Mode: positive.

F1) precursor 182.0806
[77.038=11 <C6H5+ phenyl>; 91.054=100 <C7H7+ benzyl/tropylium>; 92.057=6; 95.048=39 <C6H7O+ (*c1ccc(O)cc1)>; 96.051=4; 103.052=4; 107.049=14 <C7H7O+ hydroxybenzyl>; 109.066=5; 117.057=4; 118.064=5; 119.048=60 <C8H7O+>; 120.052=4; 123.043=38 <C7H7O2+>; 124.045=3; 136.075=55 <C8H10NO+ tyrosine immonium>; 137.076=4; 147.043=8 <C9H7O2+>; 165.060=3]
-> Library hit: Tyrosine; C9H11NO3; [M+H]+; NC(Cc1ccc(O)cc1)C(=O)O. No standard was run, so an isomer is possible. Observed at 0.3 min.

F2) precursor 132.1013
[69.069=20 <C5H9+>; 81.044=5; 82.050=9; 85.010=12; 86.096=100 <C5H12N+>; 87.099=9; 112.022=22; 113.026=5; 123.077=11]
-> C6H14NO2+; most likely C6H13NO2 as [M+H]+. No structure assigned. Observed at 0.3 min.
Candidates for C6H13NO2 [M+H]+, with the chance of each: Leucine, CC(C)CC(N)C(=O)O, p=0.18 | Isoleucine, CCC(C)C(N)C(=O)O, p=0.06 | Norleucine, CCCCC(N)C(=O)O, p=0.03 | something else, p=0.73

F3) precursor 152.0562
[80.024=6 <C3H2N3+>; 93.009=5; 107.034=5 <C4H3N4+>; 110.034=35 <C4H4N3O+>; 135.030=100 <C5H3N4O+>; 136.033=9; 152.056=18 <C5H6N5O+ precursor>]
-> Composition C5H6N5O+; not identified further. Class: Imidazopyrimidines. Observed at 0.7 min.

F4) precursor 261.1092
[109.050=3; 110.034=3; 111.042=4; 122.071=2; 134.046=41 <C5H4N5+>; 135.029=12 <C5H3N4O+>; 151.072=100; 152.056=58 <C5H6N5O+>; 153.058=3; 261.108=5 <C11H13N6O2+ precursor>]
-> Best ion formula, uncertain: C11H13N6O2+. Observed at 0.8 min.

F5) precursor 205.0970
[91.054=7 <C7H7+>; 115.053=17 <C9H7+>; 117.065=9 <C4H9N2O2+>; 118.064=97 <C8H8N+ (*c1c[nH]c2ccccc12)>; 119.068=9; 130.065=20 <C9H8N+ indolylmethyl (quinolinium)>; 132.080=27 <C9H10N+ (*Cc1c[nH]c2ccccc12)>; 133.082=2; 142.065=18 <C10H8N+>; 143.072=42 <C10H9N+•>; 144.080=45 <C10H10N+>; 146.059=100 <C9H8NO+>; 147.063=6; 155.060=4; 159.092=16 <C10H11N2+ tryptophan immonium>; 170.059=16 <C11H8NO+>; 171.064=2; 188.070=18 <C11H10NO2+>]
-> [M+H]+ of Tryptophan (C11H12N2O2); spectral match. NC(Cc1c[nH]c2ccccc12)C(=O)O. Observed at 0.8 min.

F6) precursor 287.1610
[79.054=2; 134.045=4 <C5H4N5+>; 149.082=2 <C7H9N4+>; 150.065=16 <C7H8N3O+>; 174.077=10 <C8H8N5+>; 191.103=100 <C8H11N6+ (*n1cnc2c(NC3CC3)nc(N)nc21)>; 192.106=7; 287.160=3 <C14H19N6O+ precursor>]
-> [M+H]+, C14H18N6O, Nc1nc(NC2CC2)c2ncn(C3C=CC(CO)C3)c2n1, abacavir [level 2] No standard was run, so an isomer is possible. Observed at 2.3 min.

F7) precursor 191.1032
[96.057=6; 107.036=15 <C4H3N4+>; 108.042=11 <C4H4N4+•>; 109.050=24 <C4H5N4+>; 119.034=5 <C5H3N4+>; 120.054=8 <C6H6N3+>; 133.036=5; 134.045=100 <C5H4N5+>; 135.045=9; 147.069=8; 149.084=5; 150.065=54; 151.067=5; 163.072=6 <C6H7N6+>; 164.093=6; 174.076=66 <C8H8N5+>; 175.073=13; 191.102=51 <C8H11N6+ precursor>]
-> C8H11N6+; most likely C8H10N6 as [M+H]+. No structure assigned. Observed at 2.4 min.
Candidates for C8H10N6 [M+H]+, with the chance of each: 6-N-cyclopropyl-7H-purine-2,6-diamine, Nc1nc(NC2CC2)c2[nH]cnc2n1, p=0.47 | something else, p=0.53

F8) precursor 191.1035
[107.035=15 <C4H3N4+>; 108.042=6; 109.051=30 <C4H5N4+>; 119.035=6 <C5H3N4+>; 128.047=6; 134.046=100 <C5H4N5+>; 135.045=9; 147.067=10; 148.069=3; 149.081=13 <C7H9N4+>; 150.064=67; 151.072=12; 163.073=6 <C6H7N6+>; 164.092=10 <C7H10N5+>; 174.076=56 <C8H8N5+>; 175.074=13; 176.078=3; 191.103=70 <C8H11N6+ precursor>]
-> C8H11N6+; most likely C8H10N6 as [M+H]+. No structure assigned. Observed at 2.4 min.
Candidates for C8H10N6 [M+H]+, with the chance of each: 6-N-cyclopropyl-7H-purine-2,6-diamine, Nc1nc(NC2CC2)c2[nH]cnc2n1, p=0.47 | something else, p=0.53

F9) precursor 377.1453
[70.067=5; 172.085=19; 180.067=5; 188.077=6; 198.068=9; 200.079=7; 226.064=5; 233.166=8; 243.087=100 <C14H13NO3+•>; 244.090=7; 359.135=5; 377.146=30 <C17H21N4O6+ precursor>]
-> C17H20N4O6, seen as [M+H]+. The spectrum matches Riboflavin, Cc1cc2nc3c(=O)[nH]c(=O)nc-3n(CC(O)C(O)C(O)CO)c2cc1C (MSI level 2). A positional isomer or stereoisomer could give the same spectrum. Observed at 2.8 min.

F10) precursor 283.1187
[95.060=6 <C5H7N2+>; 123.054=5 <C6H7N2O+>; 124.062=9 <C6H8N2O+•>; 131.060=4 <C8H7N2+>; 160.062=6; 161.070=92 <C9H9N2O+>; 162.075=10; 198.066=9 <C11H8N3O+>; 199.071=8; 200.079=4; 213.076=6 <C11H9N4O+>; 214.085=52 <C13H12NO2+>; 215.089=8; 227.092=4 <C12H11N4O+>; 242.079=47 <C12H10N4O2+•>; 243.084=9; 255.124=7; 283.118=100 <C15H15N4O2+ precursor>]
-> C15H15N4O2+; most likely C15H14N4O2 as [M+H]+. No structure assigned. Observed at 3.0 min.
Candidates for C15H14N4O2 [M+H]+, with the chance of each: 3-Hydroxynevirapine, Cc1c(O)cnc2c1NC(=O)c1cccnc1N2C1CC1, p=0.30 | 2-Hydroxynevirapine, Cc1cc(=O)[nH]c2c1NC(=O)c1cccnc1N2C1CC1, p=0.27 | Cc1ccnc2c1NC(=O)c1c([nH]ccc1=O)N2C1CC1, p=0.14 | 8-Hydroxynevirapine, Cc1ccnc2c1NC(=O)c1cc(O)cnc1N2C1CC1, p=0.12 | something else, p=0.17

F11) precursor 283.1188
[95.059=9 <C5H7N2+>; 121.040=5 <C6H5N2O+>; 123.054=7 <C6H7N2O+>; 124.062=8; 133.076=6; 160.061=7; 161.071=100 <C9H9N2O+>; 162.073=13; 198.066=16 <C13H10O2+•>; 199.071=8; 213.077=9; 214.084=61 <C13H12NO2+>; 215.090=7; 242.079=50 <C12H10N4O2+•>; 243.084=7; 255.123=6 <C14H15N4O+>; 267.086=5; 283.118=80 <C15H15N4O2+ precursor>]
-> 2-Hydroxynevirapine, C15H14N4O2, [M+H]+, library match (level 2). SMILES Cc1cc(=O)[nH]c2c1NC(=O)c1cccnc1N2C1CC1. Observed at 3.0 min.

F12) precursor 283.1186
[123.055=3 <C6H7N2O+>; 124.062=6 <C6H8N2O+•>; 131.060=3 <C8H7N2+>; 160.062=9 <C9H8N2O+•>; 161.070=14 <C9H9N2O+>; 185.082=4 <C10H9N4+>; 186.089=3; 200.081=3 <C11H10N3O+>; 214.085=45 <C13H12NO2+>; 215.088=6; 242.079=38 <C12H10N4O2+•>; 243.086=20 <C12H11N4O2+>; 255.087=3 <C13H11N4O2+>; 255.123=4 <C14H15N4O+>; 265.108=5 <C15H13N4O+>; 267.089=5; 268.094=5 <C14H12N4O2+•>; 283.118=100 <C15H15N4O2+ precursor>]
-> C15H15N4O2+; most likely C15H14N4O2 as [M+H]+. No structure assigned. Observed at 3.2 min.
Candidates for C15H14N4O2 [M+H]+, with the chance of each: 3-Hydroxynevirapine, Cc1c(O)cnc2c1NC(=O)c1cccnc1N2C1CC1, p=0.30 | 2-Hydroxynevirapine, Cc1cc(=O)[nH]c2c1NC(=O)c1cccnc1N2C1CC1, p=0.27 | Cc1ccnc2c1NC(=O)c1c([nH]ccc1=O)N2C1CC1, p=0.14 | 8-Hydroxynevirapine, Cc1ccnc2c1NC(=O)c1cc(O)cnc1N2C1CC1, p=0.12 | something else, p=0.17

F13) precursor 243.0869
[107.084=5; 116.052=3; 118.065=3 <C8H8N+>; 130.063=8; 145.076=8 <C9H9N2+>; 157.071=4; 170.070=25 <C10H8N3+>; 172.086=72 <C10H10N3+>; 173.089=10; 174.099=5; 190.097=4; 198.065=100 <C11H8N3O+>; 199.067=9; 200.079=13; 216.075=12 <C11H10N3O2+>; 243.087=37 <C12H11N4O2+ precursor>]
-> Neutral formula C12H10N4O2 ([M+H]+); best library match lumichrome, SMILES Cc1cc2nc3[nH]c(=O)[nH]c(=O)c3nc2cc1C. Observed at 3.5 min.

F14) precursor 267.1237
[107.060=9 <C6H7N2+>; 160.063=4; 161.070=6 <C9H9N2O+>; 184.086=8 <C11H10N3+>; 197.082=5; 198.089=13 <C13H12NO+>; 210.066=3 <C12H8N3O+>; 225.077=5; 226.084=85 <C12H10N4O+•>; 227.091=40 <C12H11N4O+>; 228.094=5; 237.077=4; 239.092=4 <C13H11N4O+>; 239.129=4 <C14H15N4+>; 249.113=6; 251.094=6; 252.099=6; 267.123=100 <C15H15N4O+ precursor>]
-> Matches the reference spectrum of Nevirapine. Formula C15H14N4O, ion [M+H]+, structure c1cnc2c(c1)C(=O)Nc1c(C)ccnc1N2C1CC1. Isomers are not excluded. Observed at 3.5 min.

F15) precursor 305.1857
[95.085=5 <C7H11+>; 108.080=13 <C7H10N+>; 120.078=14; 121.088=21 <C8H11N+•>; 124.076=26 <C7H10NO+>; 126.091=7 <C7H12NO+>; 133.098=6; 138.090=37 <C8H12NO+>; 148.073=5; 162.091=7 <C10H12NO+>; 166.086=31 <C9H12NO2+>; 168.103=6; 180.101=100 <C10H14NO2+>; 181.105=6; 217.165=6; 245.166=16; 287.174=6 <C17H23N2O2+>; 305.183=6 <C17H25N2O3+ precursor>]
-> Composition C17H25N2O3+; not identified further. Observed at 3.6 min.

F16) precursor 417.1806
[107.049=78 <C7H7O+>; 108.051=10; 130.064=37 <C9H8N+>; 144.080=7 <C10H10N+>; 146.059=13 <C9H8NO+>; 168.102=4; 180.103=5; 188.070=100 <C11H10NO2+>; 189.073=12; 200.071=5; 205.095=6 <C11H13N2O2+>; 234.090=25 <C16H12NO+>; 234.147=13; 236.109=6; 248.108=4; 294.113=46 <C21H14N2+•>; 295.116=6; 301.135=4]
-> C25H25N2O4+; most likely C25H24N2O4 as [M+H]+. No structure assigned. Observed at 3.8 min.

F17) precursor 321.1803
[83.085=20 <C6H11+>; 108.080=78 <C7H10N+>; 109.083=8; 126.091=37 <C7H12NO+>; 134.097=4; 136.075=53 <C8H10NO+>; 137.080=8; 150.090=76 <C9H12NO+>; 151.092=5; 168.101=100 <C9H14NO2+>; 169.107=5; 178.086=36 <C10H12NO2+>; 196.094=15; 233.166=8; 261.161=5; 275.175=13 <C16H23N2O2+>; 285.160=5; 303.168=8 <C17H23N2O3+>]
-> C17H25N2O4+; most likely C17H24N2O4 as [M+H]+. No structure assigned. Observed at 3.9 min.

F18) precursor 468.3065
[95.061=3 <C5H7N2+>; 109.100=3; 110.070=43 <C5H8N3+>; 111.075=3; 112.086=4 <C5H10N3+>; 125.094=2; 155.105=4; 156.076=40 <C6H10N3O2+>; 157.078=4; 180.101=27 <C10H14NO2+>; 303.169=4; 343.129=2; 345.143=7; 347.157=4; 422.301=28; 423.302=10; 424.316=6 <C23H42N3O4+>; 468.306=100 <C24H42N3O6+ precursor>]
-> C24H42N3O6+; most likely C24H41N3O6 as [M+H]+. No structure assigned. Observed at 4.0 min.

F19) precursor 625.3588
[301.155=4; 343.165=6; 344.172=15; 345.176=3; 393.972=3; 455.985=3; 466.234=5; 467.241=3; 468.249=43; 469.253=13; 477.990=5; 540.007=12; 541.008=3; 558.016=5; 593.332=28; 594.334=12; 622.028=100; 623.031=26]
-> No confident match or formula. Observed at 4.1 min.

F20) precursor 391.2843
[107.085=35 <C8H11+>; 119.085=27 <C9H11+>; 121.101=28 <C9H13+>; 133.101=34 <C10H13+>; 135.116=27 <C10H15+>; 145.101=44 <C11H13+>; 147.116=67 <C11H15+>; 159.116=43 <C12H15+>; 161.132=75 <C12H17+>; 199.148=46 <C15H19+>; 201.163=45 <C15H21+>; 213.163=38 <C16H21+>; 215.179=66 <C16H23+>; 309.257=83 <C23H33+>; 327.268=73 <C23H35O+>; 337.252=49 <C24H33O+>; 355.262=100 <C24H35O2+>; 356.266=30]
-> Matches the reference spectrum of 12-Ketolithocholic acid. Formula C24H38O4, ion [M+H]+, structure CC(CCC(=O)O)C1CCC2C3CCC4CC(O)CCC4(C)C3CC(=O)C12C. Isomers are not excluded. Observed at 5.4 min.

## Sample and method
Sample origin: Homo sapiens
Acquired on: maXis
Preparation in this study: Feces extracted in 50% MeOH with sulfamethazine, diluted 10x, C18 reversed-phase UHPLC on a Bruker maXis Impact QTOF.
Extract: 50% methanol
Clinical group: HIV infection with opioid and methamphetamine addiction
Treatment: with buffer
Material: feces
Method: C18 RP-UHPLC, Bruker maXis Impact
Project: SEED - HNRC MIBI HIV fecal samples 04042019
